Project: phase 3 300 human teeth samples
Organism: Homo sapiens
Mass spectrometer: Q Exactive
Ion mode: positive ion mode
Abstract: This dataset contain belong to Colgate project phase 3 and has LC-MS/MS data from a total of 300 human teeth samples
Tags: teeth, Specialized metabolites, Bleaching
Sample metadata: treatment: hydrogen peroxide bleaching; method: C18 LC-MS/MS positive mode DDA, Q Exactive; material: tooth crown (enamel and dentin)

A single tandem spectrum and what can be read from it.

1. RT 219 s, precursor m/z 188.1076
(69.034 100) <C4H5O+>
(73.029 25)
(91.054 26) <C7H7+ (loss of C5H7NO)>
(105.070 93) <C8H9+ (loss of C4H5NO)>
(105.963 23)
(122.096 56) <C8H12N+ (loss of C4H2O)>
(131.086 15) <C10H11+ (loss of C2H3NO)>
(133.101 25) <C10H13+ (loss of C2HNO)>
(145.101 18) <C11H13+ (loss of HNCO)>
(148.075 17)

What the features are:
1 (188.1076): The ion is C12H14NO+.
